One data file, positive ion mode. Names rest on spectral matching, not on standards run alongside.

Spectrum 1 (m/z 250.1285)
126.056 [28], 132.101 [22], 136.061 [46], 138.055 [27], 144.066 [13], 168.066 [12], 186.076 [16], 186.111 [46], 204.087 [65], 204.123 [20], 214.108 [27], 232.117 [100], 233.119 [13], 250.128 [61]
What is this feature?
Ion C10H20NO6+, likely [M+H]+ of C10H19NO6; structure open. Retention 0.4 min.
Peak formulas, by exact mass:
126.056 C6H8NO2+
132.101 C6H14NO2+
136.061 C4H10NO4+
138.055 C7H8NO2+
144.066 C6H10NO3+
168.066 C8H10NO3+ (loss of C2H10O3)
186.076 C8H12NO4+ (loss of C2H8O2)
186.111 C9H16NO3+ (loss of CH2O2 + H2O)
204.087 C8H14NO5+ (loss of C2H6O)
204.123 C9H18NO4+ (loss of CH2O2)
214.108 C10H16NO4+ (loss of 2 H2O)
232.117 C10H18NO5+ (loss of H2O)
250.128 C10H20NO6+ (precursor)
Possible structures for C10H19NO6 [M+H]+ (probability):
CC(C)C(NCC(=O)C(O)C(O)CO)C(=O)O: 23%
O=C(O)C1CCCN1CC(O)C(O)C(O)CO: 9%
Conagenin, CC(O)C(C)C(O)C(=O)NC(C)(CO)C(=O)O: 4%
not listed: 64%

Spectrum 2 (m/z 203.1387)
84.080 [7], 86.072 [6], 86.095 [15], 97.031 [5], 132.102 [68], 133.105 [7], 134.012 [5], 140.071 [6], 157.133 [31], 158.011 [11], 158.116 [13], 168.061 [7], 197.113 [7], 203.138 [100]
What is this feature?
Ion C9H19N2O3+, likely [M+H]+ of C9H18N2O3; structure open. Class: Carboxylic acids and derivatives. Retention 1.2 min.
Peak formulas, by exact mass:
132.102 C6H14NO2+ (loss of C3H5NO)
140.071 C7H10NO2+ (loss of C2H9NO)
157.133 C8H17N2O+ (loss of CH2O2)
203.138 C9H19N2O3+ (precursor)
Possible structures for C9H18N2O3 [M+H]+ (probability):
Ala-Leu, CC(C)CC(NC(=O)C(C)N)C(=O)O: 26%
Ala-Ile, CCC(C)C(NC(=O)C(C)N)C(=O)O: 14%
H-Beta-Ala-Leu-OH, CC(C)CC(NC(=O)CCN)C(=O)O: 4%
not listed: 56%

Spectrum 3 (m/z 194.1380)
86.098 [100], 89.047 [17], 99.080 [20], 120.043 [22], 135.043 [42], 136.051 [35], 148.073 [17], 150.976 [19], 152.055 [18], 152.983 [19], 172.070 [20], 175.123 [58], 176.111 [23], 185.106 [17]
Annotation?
No confident match or formula. Retention 1.4 min.

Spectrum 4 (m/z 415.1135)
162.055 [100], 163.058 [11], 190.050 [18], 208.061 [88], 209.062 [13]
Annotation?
Ion formula C20H19N2O8+; adduct and structure open. Retention 2.1 min.
Peak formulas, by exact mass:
162.055 C9H8NO2+
190.050 C10H8NO3+
208.061 C10H10NO4+

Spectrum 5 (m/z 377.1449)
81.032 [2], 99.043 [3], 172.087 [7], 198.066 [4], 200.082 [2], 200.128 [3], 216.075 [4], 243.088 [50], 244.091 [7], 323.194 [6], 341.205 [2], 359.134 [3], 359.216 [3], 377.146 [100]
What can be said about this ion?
Level 3: C17H20N4O6 | [M+H]+ | Riboflavin or isomer | n1c2c(O)nc(=O)nc-2n(CC(O)C(O)C(O)CO)c2cc(C)c(C)cc12. Retention 2.4 min.
Peak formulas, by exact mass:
172.087 C10H10N3+
198.066 C11H8N3O+
200.082 C11H10N3O+
243.088 C12H11N4O2+
359.134 C17H19N4O5+ (loss of H2O)
377.146 C17H21N4O6+ (precursor)

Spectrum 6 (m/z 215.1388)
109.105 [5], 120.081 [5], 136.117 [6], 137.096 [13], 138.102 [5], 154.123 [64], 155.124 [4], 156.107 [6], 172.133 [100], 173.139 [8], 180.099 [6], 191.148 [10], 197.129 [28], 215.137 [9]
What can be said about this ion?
Ion C10H19N2O3+, likely [M+H]+ of C10H18N2O3; structure open. Retention 2.6 min.
Peak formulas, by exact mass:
120.081 C8H10N+ (loss of C2H9NO3)
137.096 C9H13O+ (loss of CH6N2O2)
154.123 C9H16NO+ (loss of CH3NO2)
172.133 C9H18NO2+ (loss of HNCO)
197.129 C10H17N2O2+ (loss of H2O)
215.137 C10H19N2O3+ (precursor)
Possible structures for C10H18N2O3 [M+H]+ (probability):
Dethiobiotin, CC1NC(=O)NC1CCCCCC(=O)O: 37%
2-[1-[(carbamoylamino)methyl]cyclohexyl]acetic acid, NC(=O)NCC1(CC(=O)O)CCCCC1: 16%
not listed: 47%

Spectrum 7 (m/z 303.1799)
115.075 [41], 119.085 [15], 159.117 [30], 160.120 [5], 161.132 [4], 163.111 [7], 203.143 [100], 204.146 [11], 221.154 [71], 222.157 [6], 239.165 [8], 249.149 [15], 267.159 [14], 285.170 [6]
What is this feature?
Ion C15H27O6+, likely [M+H]+ of C15H26O6; structure open. Retention 2.9 min.
Peak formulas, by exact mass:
115.075 C6H11O2+
119.085 C9H11+
159.117 C12H15+
161.132 C12H17+
163.111 C11H15O+
203.143 C14H19O+
221.154 C14H21O2+ (loss of CH6O4)
239.165 C14H23O3+ (loss of CH2O2 + H2O)
249.149 C15H21O3+ (loss of 3 H2O)
267.159 C15H23O4+ (loss of 2 H2O)
285.170 C15H25O5+ (loss of H2O)

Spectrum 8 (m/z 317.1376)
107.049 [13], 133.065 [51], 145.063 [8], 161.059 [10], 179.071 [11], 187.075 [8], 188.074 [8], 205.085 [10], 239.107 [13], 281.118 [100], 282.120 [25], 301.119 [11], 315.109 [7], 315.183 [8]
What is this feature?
Ion C18H21O5+, likely [M+H]+ of C18H20O5; structure open. Retention 3.2 min.
Peak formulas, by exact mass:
107.049 C7H7O+
133.065 C9H9O+
161.059 C10H9O2+
179.071 C10H11O3+
187.075 C12H11O2+
239.107 C16H15O2+ (loss of C2H6O3)
281.118 C18H17O3+ (loss of 2 H2O)

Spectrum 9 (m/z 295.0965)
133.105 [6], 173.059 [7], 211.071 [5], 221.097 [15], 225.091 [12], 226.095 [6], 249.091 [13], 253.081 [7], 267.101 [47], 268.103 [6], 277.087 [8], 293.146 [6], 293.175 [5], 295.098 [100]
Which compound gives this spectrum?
Ion formula C18H15O4+; adduct and structure open. Retention 3.3 min.
Peak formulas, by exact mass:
173.059 C11H9O2+
225.091 C15H13O2+ (loss of C3H2O2)
249.091 C17H13O2+ (loss of CH2O2)
267.101 C17H15O3+ (loss of CO)
295.098 C18H15O4+ (precursor)

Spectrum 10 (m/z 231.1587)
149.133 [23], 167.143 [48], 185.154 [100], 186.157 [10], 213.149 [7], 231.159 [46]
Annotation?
Ion C12H23O4+, likely [M+H]+ of C12H22O4; structure open. Retention 4.7 min.
Peak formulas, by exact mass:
149.133 C11H17+ (loss of CH6O4)
167.143 C11H19O+ (loss of CH2O2 + H2O)
185.154 C11H21O2+ (loss of CH2O2)
213.149 C12H21O3+ (loss of H2O)
231.159 C12H23O4+ (precursor)

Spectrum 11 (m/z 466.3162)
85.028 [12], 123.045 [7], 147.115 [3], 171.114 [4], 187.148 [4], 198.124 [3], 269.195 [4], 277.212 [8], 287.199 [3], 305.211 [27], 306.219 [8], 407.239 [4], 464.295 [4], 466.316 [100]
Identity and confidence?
Ion formula C26H44NO6+; adduct and structure open. Retention 5.4 min.
Peak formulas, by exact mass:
85.028 C4H5O2+
187.148 C14H19+
305.211 C19H29O3+
306.219 C19H30O3+•
466.316 C26H44NO6+ (precursor)

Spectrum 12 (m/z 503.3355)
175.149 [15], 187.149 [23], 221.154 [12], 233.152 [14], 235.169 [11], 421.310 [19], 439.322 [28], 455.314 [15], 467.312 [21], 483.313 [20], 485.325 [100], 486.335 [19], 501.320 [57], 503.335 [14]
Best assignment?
Ion formula C30H47O6+; adduct and structure open. Class: Prenol lipids. Retention 5.6 min.
Peak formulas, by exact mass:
187.149 C14H19+
221.154 C14H21O2+
235.169 C15H23O2+
421.310 C29H41O2+ (loss of CH6O4)
439.322 C29H43O3+ (loss of CH2O2 + H2O)
455.314 C29H43O4+ (loss of CH4O2)
485.325 C30H45O5+ (loss of H2O)
486.335 C30H46O5+•
503.335 C30H47O6+ (precursor)

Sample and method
Sample origin: Mus musculus
MS platform: maXis
Study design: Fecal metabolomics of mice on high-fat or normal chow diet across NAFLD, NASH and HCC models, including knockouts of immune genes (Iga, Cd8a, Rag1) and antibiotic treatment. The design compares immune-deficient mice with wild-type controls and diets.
Run details: method: reverse phase C18, ESI positive, maXis Impact HD; strain: FVB; antibiotics: none; treatment: normal chow diet; extract: ethanol-water (9:1); time: 2-3 months; material: feces
Project: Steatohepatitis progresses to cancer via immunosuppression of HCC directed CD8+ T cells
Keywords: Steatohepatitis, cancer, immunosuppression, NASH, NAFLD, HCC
